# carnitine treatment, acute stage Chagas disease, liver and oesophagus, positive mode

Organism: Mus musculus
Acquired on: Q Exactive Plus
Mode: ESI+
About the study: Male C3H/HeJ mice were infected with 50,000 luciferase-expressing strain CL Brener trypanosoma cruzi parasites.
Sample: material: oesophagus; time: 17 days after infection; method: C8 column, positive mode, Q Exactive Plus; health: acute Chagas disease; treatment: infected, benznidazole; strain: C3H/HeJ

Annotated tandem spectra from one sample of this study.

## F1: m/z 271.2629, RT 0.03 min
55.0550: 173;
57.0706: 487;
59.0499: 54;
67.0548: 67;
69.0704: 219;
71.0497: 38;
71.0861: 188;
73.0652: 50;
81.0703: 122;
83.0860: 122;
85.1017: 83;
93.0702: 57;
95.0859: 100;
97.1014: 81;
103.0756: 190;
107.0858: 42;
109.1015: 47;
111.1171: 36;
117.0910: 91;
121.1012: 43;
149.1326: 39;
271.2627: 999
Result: Likely formula C17H34O2 ([M+H]+, ion C17H35O2+). Likely class: Fatty Acyls.
Fragment ions: 271.2627 C17H35O2+ (precursor); 149.1326 C11H17+; 121.1012 C9H13+; 117.0910 C6H13O2+; 111.1171 C8H15+; 109.1015 C8H13+; 107.0858 C8H11+; 103.0756 C5H11O2+; 97.1014 C7H13+; 95.0859 C7H11+; 93.0702 C7H9+; 85.1017 C6H13+; 83.0860 C6H11+; 81.0703 C6H9+; 73.0652 C4H9O+; 71.0861 C5H11+; 71.0497 C4H7O+; 69.0704 C5H9+; 67.0548 C5H7+; 59.0499 C3H7O+; 57.0706 C4H9+; 55.0550 C4H7+
Candidates for C17H34O2 [M+H]+, with the chance of each: Methyl hexadecanoate, CCCCCCCCCCCCCCCC(=O)OC (0.21); other (0.79)

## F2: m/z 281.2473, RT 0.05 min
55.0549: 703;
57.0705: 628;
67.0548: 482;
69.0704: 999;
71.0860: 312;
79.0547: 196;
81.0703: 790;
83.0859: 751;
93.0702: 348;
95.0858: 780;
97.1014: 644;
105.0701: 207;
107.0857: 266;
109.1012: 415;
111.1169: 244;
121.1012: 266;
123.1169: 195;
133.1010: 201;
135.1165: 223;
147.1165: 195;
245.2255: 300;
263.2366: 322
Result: Composition C18H33O2+; not identified further. Likely class: Fatty Acyls.
Fragment ions: 263.2366 C18H31O+ loss of H2O; 147.1165 C11H15+; 135.1165 C10H15+; 133.1010 C10H13+; 123.1169 C9H15+; 121.1012 C9H13+; 111.1169 C8H15+; 109.1012 C8H13+; 107.0857 C8H11+; 105.0701 C8H9+; 97.1014 C7H13+; 95.0858 C7H11+; 93.0702 C7H9+; 83.0859 C6H11+; 81.0703 C6H9+; 79.0547 C6H7+; 71.0860 C5H11+; 69.0704 C5H9+; 67.0548 C5H7+; 57.0705 C4H9+; 55.0549 C4H7+

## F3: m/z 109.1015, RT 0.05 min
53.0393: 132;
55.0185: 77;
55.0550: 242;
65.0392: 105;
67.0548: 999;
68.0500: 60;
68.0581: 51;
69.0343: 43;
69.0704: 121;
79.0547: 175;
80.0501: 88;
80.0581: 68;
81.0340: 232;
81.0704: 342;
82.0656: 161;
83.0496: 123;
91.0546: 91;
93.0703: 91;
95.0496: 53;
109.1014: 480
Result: Composition C8H13+; not identified further.
Fragment ions: 109.1014 C8H13+ (precursor); 93.0703 C7H9+ loss of CH4; 81.0704 C6H9+ loss of C2H4; 79.0547 C6H7+ loss of C2H6; 69.0704 C5H9+ loss of C3H4; 67.0548 C5H7+ loss of C3H6; 65.0392 C5H5+ loss of C3H8; 55.0550 C4H7+ loss of C4H6; 53.0393 C4H5+ loss of C4H8

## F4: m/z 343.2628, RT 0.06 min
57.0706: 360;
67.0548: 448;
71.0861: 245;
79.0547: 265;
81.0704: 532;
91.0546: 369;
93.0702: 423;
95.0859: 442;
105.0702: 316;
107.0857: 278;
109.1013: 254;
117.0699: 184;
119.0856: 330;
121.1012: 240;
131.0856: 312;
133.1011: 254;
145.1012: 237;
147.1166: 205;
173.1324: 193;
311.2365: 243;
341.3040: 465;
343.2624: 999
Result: Composition C23H35O2+; not identified further. Likely class: Fatty Acyls.
Fragment ions: 343.2624 C23H35O2+ (precursor); 311.2365 C22H31O+ loss of CH4O; 173.1324 C13H17+; 147.1166 C11H15+; 145.1012 C11H13+; 133.1011 C10H13+; 131.0856 C10H11+; 121.1012 C9H13+; 119.0856 C9H11+; 117.0699 C9H9+; 109.1013 C8H13+; 107.0857 C8H11+; 105.0702 C8H9+; 95.0859 C7H11+; 93.0702 C7H9+; 91.0546 C7H7+; 81.0704 C6H9+; 79.0547 C6H7+; 71.0861 C5H11+; 67.0548 C5H7+; 57.0706 C4H9+

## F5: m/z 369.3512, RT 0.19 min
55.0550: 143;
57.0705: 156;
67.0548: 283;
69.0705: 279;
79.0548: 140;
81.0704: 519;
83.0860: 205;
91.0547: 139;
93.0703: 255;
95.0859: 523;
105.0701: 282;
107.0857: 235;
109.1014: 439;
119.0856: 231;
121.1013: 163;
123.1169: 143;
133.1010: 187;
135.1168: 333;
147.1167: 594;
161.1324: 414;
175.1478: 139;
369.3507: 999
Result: Composition C27H45+; not identified further. Likely class: Steroids and steroid derivatives.
Fragment ions: 369.3507 C27H45+ (precursor); 175.1478 C13H19+; 161.1324 C12H17+; 147.1167 C11H15+; 135.1168 C10H15+; 133.1010 C10H13+; 123.1169 C9H15+; 121.1013 C9H13+; 119.0856 C9H11+; 109.1014 C8H13+; 107.0857 C8H11+; 105.0701 C8H9+; 95.0859 C7H11+; 93.0703 C7H9+; 91.0547 C7H7+; 83.0860 C6H11+; 81.0704 C6H9+; 79.0548 C6H7+; 69.0705 C5H9+; 67.0548 C5H7+; 57.0705 C4H9+; 55.0550 C4H7+

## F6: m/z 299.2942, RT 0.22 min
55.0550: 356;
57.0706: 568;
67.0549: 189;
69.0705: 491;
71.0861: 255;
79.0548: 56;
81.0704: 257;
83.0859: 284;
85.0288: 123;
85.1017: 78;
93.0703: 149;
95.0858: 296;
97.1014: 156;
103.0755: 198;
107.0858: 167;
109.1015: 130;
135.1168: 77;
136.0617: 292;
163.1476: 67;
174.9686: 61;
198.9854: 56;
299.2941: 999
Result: Likely formula C19H38O2 ([M+H]+, ion C19H39O2+).
Fragment ions: 299.2941 C19H39O2+ (precursor); 163.1476 C12H19+; 135.1168 C10H15+; 109.1015 C8H13+; 107.0858 C8H11+; 103.0755 C5H11O2+; 97.1014 C7H13+; 95.0858 C7H11+; 93.0703 C7H9+; 85.1017 C6H13+; 83.0859 C6H11+; 81.0704 C6H9+; 79.0548 C6H7+; 71.0861 C5H11+; 69.0705 C5H9+; 67.0549 C5H7+; 57.0706 C4H9+; 55.0550 C4H7+

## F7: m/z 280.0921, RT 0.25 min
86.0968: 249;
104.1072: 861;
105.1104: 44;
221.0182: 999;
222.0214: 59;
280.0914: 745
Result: [M+Na]+, C8H20NO6P, P(=O)([O-])(OCC[N+](C)(C)C)OCC(O)CO, Glycero-3-phosphocholine [level 2]. Belongs to Lipids and lipid-like molecules / Glycerophospholipids.
Fragment ions: 280.0914 C8H20NNaO6P+ (precursor); 221.0182 C5H11NaO6P+ loss of C3H9N; 104.1072 C5H14NO+ choline; 86.0968 C5H12N+

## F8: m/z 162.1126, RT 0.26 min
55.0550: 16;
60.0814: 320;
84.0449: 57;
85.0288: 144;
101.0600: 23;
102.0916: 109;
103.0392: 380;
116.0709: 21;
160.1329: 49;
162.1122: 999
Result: Composition C7H16NO3+; not identified further. Likely class: Organonitrogen compounds.
Fragment ions: 162.1122 C7H16NO3+ (precursor); 116.0709 C5H10NO2+ loss of C2H6O; 103.0392 C4H7O3+ loss of C3H9N; 102.0916 C5H12NO+ loss of C2H4O2; 101.0600 C5H9O2+ loss of C2H7NO; 85.0288 C4H5O2+ loss of C3H11NO; 84.0449 C4H6NO+ loss of C3H10O2; 60.0814 C3H10N+; 55.0550 C4H7+

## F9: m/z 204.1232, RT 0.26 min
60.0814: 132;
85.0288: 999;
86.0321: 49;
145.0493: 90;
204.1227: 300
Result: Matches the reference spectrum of Acetylcarnitine. Formula C9H18NO4, ion [M]+, structure CC(=O)OC(CC(=O)O)C[N+](C)(C)C. Shorthand CAR 2:0. (Fatty Acyls).
Fragment ions: 204.1227 C9H18NO4+ (precursor); 145.0493 C6H9O4+ loss of C3H9N; 85.0288 C4H5O2+ acylcarnitine marker; 60.0814 C3H10N+ protonated trimethylamine

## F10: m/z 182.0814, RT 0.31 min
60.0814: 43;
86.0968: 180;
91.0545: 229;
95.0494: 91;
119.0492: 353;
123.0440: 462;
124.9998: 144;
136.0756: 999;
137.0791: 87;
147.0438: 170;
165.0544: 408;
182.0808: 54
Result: Composition C9H12NO3+; not identified further. Likely class: Carboxylic acids and derivatives.
Fragment ions: 182.0808 C9H12NO3+ (precursor); 165.0544 C9H9O3+ loss of NH3; 147.0438 C9H7O2+ loss of H2O + NH3; 136.0756 C8H10NO+ loss of CH2O2; 123.0440 C7H7O2+ loss of C2H5NO; 119.0492 C8H7O+ loss of CH5NO2; 95.0494 C6H7O+ loss of C3H5NO2; 91.0545 C7H7+ loss of C2H5NO3

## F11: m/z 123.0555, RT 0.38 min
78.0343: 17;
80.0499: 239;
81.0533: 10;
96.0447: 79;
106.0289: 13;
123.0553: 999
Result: Best structure, with high confidence: Nicotinamide, NC(=O)c1cccnc1 (C6H6N2O, [M+H]+). Likely class: Pyridines and derivatives.
Fragment ions: 123.0553 C6H7N2O+ (precursor); 106.0289 C6H4NO+ loss of NH3; 96.0447 C5H6NO+ loss of HCN; 80.0499 C5H6N+ loss of HNCO; 78.0343 C5H4N+ loss of CH3NO
Candidates for C6H6N2O [M+H]+, with the chance of each: Nicotinamide, NC(=O)c1cccnc1 (0.90); other (0.10)

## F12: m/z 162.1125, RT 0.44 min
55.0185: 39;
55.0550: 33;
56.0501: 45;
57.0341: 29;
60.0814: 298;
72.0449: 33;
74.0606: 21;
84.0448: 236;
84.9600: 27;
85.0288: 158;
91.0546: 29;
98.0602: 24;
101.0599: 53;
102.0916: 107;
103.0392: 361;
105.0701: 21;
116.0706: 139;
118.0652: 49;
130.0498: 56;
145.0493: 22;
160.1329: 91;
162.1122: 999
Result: Composition C7H16NO3+; not identified further. Likely class: Organonitrogen compounds.
Fragment ions: 162.1122 C7H16NO3+ (precursor); 116.0706 C5H10NO2+ loss of C2H6O; 103.0392 C4H7O3+ loss of C3H9N; 102.0916 C5H12NO+ loss of C2H4O2; 101.0599 C5H9O2+ loss of C2H7NO; 98.0602 C5H8NO+ loss of C2H8O2; 91.0546 C7H7+ loss of H9NO3; 85.0288 C4H5O2+ loss of C3H11NO; 84.0448 C4H6NO+ loss of C3H10O2; 74.0606 C3H8NO+ loss of C4H8O2; 72.0449 C3H6NO+ loss of C4H10O2; 60.0814 C3H10N+; 57.0341 C3H5O+; 56.0501 C3H6N+; 55.0550 C4H7+; 55.0185 C3H3O+

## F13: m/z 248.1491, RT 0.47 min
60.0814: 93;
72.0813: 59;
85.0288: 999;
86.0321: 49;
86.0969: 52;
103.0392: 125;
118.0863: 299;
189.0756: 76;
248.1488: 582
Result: CAR 4:0;O, C11H21NO5, [M+H]+; acylcarnitine by its class-specific fragments. Only the carbons, unsaturation and extra oxygens of the chain are known.
Fragment ions: 248.1488 C11H22NO5+ (precursor); 189.0756 C8H13O5+ loss of C3H9N; 118.0863 C5H12NO2+; 103.0392 C4H7O3+; 86.0969 C5H12N+; 85.0288 C4H5O2+; 72.0813 C4H10N+; 60.0814 C3H10N+

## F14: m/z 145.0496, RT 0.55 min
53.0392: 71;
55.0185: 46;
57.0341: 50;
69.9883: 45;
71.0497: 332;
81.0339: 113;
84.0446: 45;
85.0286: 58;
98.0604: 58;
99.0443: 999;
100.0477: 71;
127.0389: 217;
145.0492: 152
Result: Composition C6H9O4+; not identified further.
Fragment ions: 145.0492 C6H9O4+ (precursor); 127.0389 C6H7O3+ loss of H2O; 99.0443 C5H7O2+ loss of CH2O2; 85.0286 C4H5O2+ loss of C2H4O2; 81.0339 C5H5O+ loss of CH2O2 + H2O; 71.0497 C4H7O+ loss of C2H2O3; 57.0341 C3H5O+ loss of C3H4O3; 55.0185 C3H3O+ loss of C3H6O3; 53.0392 C4H5+ loss of C2H4O4

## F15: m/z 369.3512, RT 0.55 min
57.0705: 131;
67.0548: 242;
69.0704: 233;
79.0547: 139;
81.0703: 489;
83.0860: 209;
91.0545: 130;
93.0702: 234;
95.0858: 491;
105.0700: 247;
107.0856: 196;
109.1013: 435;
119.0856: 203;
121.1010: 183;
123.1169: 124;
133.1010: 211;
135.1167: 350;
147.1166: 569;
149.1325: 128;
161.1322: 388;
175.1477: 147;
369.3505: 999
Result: Composition C27H45+; not identified further. Likely class: Steroids and steroid derivatives.
Fragment ions: 369.3505 C27H45+ (precursor); 175.1477 C13H19+; 161.1322 C12H17+; 149.1325 C11H17+; 147.1166 C11H15+; 135.1167 C10H15+; 133.1010 C10H13+; 123.1169 C9H15+; 121.1010 C9H13+; 119.0856 C9H11+; 109.1013 C8H13+; 107.0856 C8H11+; 105.0700 C8H9+; 95.0858 C7H11+; 93.0702 C7H9+; 91.0545 C7H7+; 83.0860 C6H11+; 81.0703 C6H9+; 79.0547 C6H7+; 69.0704 C5H9+; 67.0548 C5H7+; 57.0705 C4H9+

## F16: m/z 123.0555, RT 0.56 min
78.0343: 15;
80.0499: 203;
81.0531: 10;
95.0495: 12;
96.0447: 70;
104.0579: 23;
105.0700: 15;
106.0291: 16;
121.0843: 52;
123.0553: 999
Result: Best structure, with high confidence: Nicotinamide, NC(=O)c1cccnc1 (C6H6N2O, [M+H]+). Likely class: Pyridines and derivatives.
Fragment ions: 123.0553 C6H7N2O+ (precursor); 106.0291 C6H4NO+ loss of NH3; 96.0447 C5H6NO+ loss of HCN; 80.0499 C5H6N+ loss of HNCO; 78.0343 C5H4N+ loss of CH3NO
Candidates for C6H6N2O [M+H]+, with the chance of each: Nicotinamide, NC(=O)c1cccnc1 (0.99); other (0.01)

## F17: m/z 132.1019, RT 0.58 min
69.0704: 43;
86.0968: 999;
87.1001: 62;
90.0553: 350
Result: Composition C6H14NO2+; not identified further. Likely class: Carboxylic acids and derivatives.
Fragment ions: 90.0553 C3H8NO2+ loss of C3H6; 86.0968 C5H12N+ loss of CH2O2; 69.0704 C5H9+ loss of CH5NO2

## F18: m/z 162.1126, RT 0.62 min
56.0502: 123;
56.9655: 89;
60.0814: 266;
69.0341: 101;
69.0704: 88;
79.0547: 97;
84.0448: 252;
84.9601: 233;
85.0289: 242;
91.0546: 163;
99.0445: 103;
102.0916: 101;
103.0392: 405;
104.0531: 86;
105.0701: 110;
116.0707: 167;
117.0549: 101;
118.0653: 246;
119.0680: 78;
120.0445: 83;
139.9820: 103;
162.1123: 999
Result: Composition C7H16NO3+; not identified further.
Fragment ions: 162.1123 C7H16NO3+ (precursor); 117.0549 C5H9O3+ loss of C2H7N; 116.0707 C5H10NO2+ loss of C2H6O; 103.0392 C4H7O3+ loss of C3H9N; 102.0916 C5H12NO+ loss of C2H4O2; 99.0445 C5H7O2+ loss of C2H9NO; 91.0546 C7H7+ loss of H9NO3; 85.0289 C4H5O2+ loss of C3H11NO; 84.0448 C4H6NO+ loss of C3H10O2; 79.0547 C6H7+ loss of CH9NO3; 69.0704 C5H9+ loss of C2H7NO3; 69.0341 C4H5O+ loss of C3H11NO2; 60.0814 C3H10N+; 56.0502 C3H6N+

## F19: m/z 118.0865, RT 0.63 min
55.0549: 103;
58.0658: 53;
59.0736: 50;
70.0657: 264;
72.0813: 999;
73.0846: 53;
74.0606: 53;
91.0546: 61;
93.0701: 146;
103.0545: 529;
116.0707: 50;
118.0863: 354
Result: Composition C5H12NO2+; not identified further. Likely class: Carboxylic acids and derivatives.
Fragment ions: 118.0863 C5H12NO2+ (precursor); 74.0606 C3H8NO+ loss of C2H4O; 72.0813 C4H10N+ loss of CH2O2; 70.0657 C4H8N+ loss of CH4O2; 58.0658 C3H8N+ loss of C2H4O2; 55.0549 C4H7+ loss of CH5NO2

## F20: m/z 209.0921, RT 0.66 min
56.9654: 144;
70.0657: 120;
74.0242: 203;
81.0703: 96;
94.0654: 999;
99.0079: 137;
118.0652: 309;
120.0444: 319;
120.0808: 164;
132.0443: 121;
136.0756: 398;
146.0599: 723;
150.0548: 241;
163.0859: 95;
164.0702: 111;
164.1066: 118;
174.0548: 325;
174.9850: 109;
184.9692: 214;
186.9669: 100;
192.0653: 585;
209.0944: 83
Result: Level 3: C10H12N2O3 | [M+H]+ | Kynurenine or isomer | Nc1ccccc1C(=O)CC(N)C(=O)O. Class: Organooxygen compounds.
Fragment ions: 209.0944 C10H13N2O3+ (precursor); 192.0653 C10H10NO3+ loss of NH3; 174.0548 C10H8NO2+ loss of H2O + NH3; 164.0702 C9H10NO2+ loss of CH3NO; 150.0548 C8H8NO2+ loss of C2H5NO; 146.0599 C9H8NO+ loss of CH5NO2; 136.0756 C8H10NO+ loss of C2H3NO2; 132.0443 C8H6NO+ loss of C2H7NO2; 120.0444 C7H6NO+ loss of C3H7NO2; 118.0652 C8H8N+ loss of C2H5NO3; 99.0079 C4H3O3+; 94.0654 C6H8N+; 74.0242 C2H4NO2+

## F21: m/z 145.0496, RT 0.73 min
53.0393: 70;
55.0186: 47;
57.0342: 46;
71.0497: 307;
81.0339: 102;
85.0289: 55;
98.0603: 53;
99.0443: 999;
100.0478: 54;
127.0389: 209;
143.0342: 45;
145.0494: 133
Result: Composition C6H9O4+; not identified further.
Fragment ions: 145.0494 C6H9O4+ (precursor); 127.0389 C6H7O3+ loss of H2O; 99.0443 C5H7O2+ loss of CH2O2; 85.0289 C4H5O2+ loss of C2H4O2; 81.0339 C5H5O+ loss of CH2O2 + H2O; 71.0497 C4H7O+ loss of C2H2O3; 57.0342 C3H5O+ loss of C3H4O3; 55.0186 C3H3O+ loss of C3H6O3; 53.0393 C4H5+ loss of C2H4O4

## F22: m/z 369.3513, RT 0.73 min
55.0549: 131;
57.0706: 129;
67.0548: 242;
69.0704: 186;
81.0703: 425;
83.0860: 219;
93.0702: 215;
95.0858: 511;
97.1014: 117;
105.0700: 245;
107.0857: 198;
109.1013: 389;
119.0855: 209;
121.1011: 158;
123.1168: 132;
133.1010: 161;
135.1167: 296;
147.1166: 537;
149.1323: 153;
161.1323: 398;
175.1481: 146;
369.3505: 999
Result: Composition C27H45+; not identified further. Likely class: Steroids and steroid derivatives.
Fragment ions: 369.3505 C27H45+ (precursor); 175.1481 C13H19+; 161.1323 C12H17+; 149.1323 C11H17+; 147.1166 C11H15+; 135.1167 C10H15+; 133.1010 C10H13+; 123.1168 C9H15+; 121.1011 C9H13+; 119.0855 C9H11+; 109.1013 C8H13+; 107.0857 C8H11+; 105.0700 C8H9+; 97.1014 C7H13+; 95.0858 C7H11+; 93.0702 C7H9+; 83.0860 C6H11+; 81.0703 C6H9+; 69.0704 C5H9+; 67.0548 C5H7+; 57.0706 C4H9+; 55.0549 C4H7+

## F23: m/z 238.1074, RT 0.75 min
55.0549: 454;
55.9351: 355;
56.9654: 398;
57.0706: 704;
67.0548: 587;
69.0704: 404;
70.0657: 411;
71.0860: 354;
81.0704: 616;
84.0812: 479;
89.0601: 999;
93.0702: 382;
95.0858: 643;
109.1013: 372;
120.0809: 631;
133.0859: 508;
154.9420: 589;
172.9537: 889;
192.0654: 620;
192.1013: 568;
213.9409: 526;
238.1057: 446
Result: Composition C12H16NO4+; not identified further.
Fragment ions: 238.1057 C12H16NO4+ (precursor); 192.1013 C11H14NO2+ loss of CH2O2; 192.0654 C10H10NO3+ loss of C2H6O; 133.0859 C6H13O3+; 120.0809 C8H10N+; 109.1013 C8H13+; 95.0858 C7H11+; 93.0702 C7H9+; 89.0601 C4H9O2+; 84.0812 C5H10N+; 81.0704 C6H9+; 71.0860 C5H11+; 70.0657 C4H8N+; 69.0704 C5H9+; 67.0548 C5H7+; 57.0706 C4H9+; 55.0549 C4H7+

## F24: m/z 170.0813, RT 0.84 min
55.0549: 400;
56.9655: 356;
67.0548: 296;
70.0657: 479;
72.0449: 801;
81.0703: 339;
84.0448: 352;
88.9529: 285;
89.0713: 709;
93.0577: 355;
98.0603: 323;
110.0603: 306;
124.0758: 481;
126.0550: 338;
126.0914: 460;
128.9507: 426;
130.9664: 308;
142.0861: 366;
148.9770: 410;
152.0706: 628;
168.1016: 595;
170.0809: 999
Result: Composition C8H12NO3+; not identified further.
Fragment ions: 170.0809 C8H12NO3+ (precursor); 152.0706 C8H10NO2+ loss of H2O; 142.0861 C7H12NO2+ loss of CO; 126.0914 C7H12NO+ loss of CO2; 126.0550 C6H8NO2+ loss of C2H4O; 124.0758 C7H10NO+ loss of CH2O2; 110.0603 C6H8NO+ loss of C2H4O2; 98.0603 C5H8NO+ loss of C3H4O2; 93.0577 C6H7N+•; 84.0448 C4H6NO+ loss of C4H6O2; 81.0703 C6H9+ loss of C2H3NO3; 72.0449 C3H6NO+ loss of C5H6O2; 70.0657 C4H8N+; 67.0548 C5H7+; 55.0549 C4H7+

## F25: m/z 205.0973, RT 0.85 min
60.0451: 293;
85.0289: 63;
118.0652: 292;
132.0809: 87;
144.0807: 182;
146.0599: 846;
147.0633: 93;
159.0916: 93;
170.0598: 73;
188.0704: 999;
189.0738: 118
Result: [M+H]+ of Tryptophan (C11H12N2O2); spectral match. NC(Cc1c[nH]c2ccccc12)C(=O)O Ambiguous: O=C(O)CNCc1c[nH]c2ccccc12 fits too. Compound class: Indoles and derivatives.
Fragment ions: 188.0704 C11H10NO2+ loss of NH3; 170.0598 C11H8NO+ loss of H2O + NH3; 159.0916 C10H11N2+ loss of CH2O2; 146.0599 C9H8NO+ loss of C2H5NO; 144.0807 C10H10N+ loss of CH3NO2; 132.0809 C9H10N+ loss of C2H3NO2; 118.0652 C8H8N+ loss of C3H5NO2
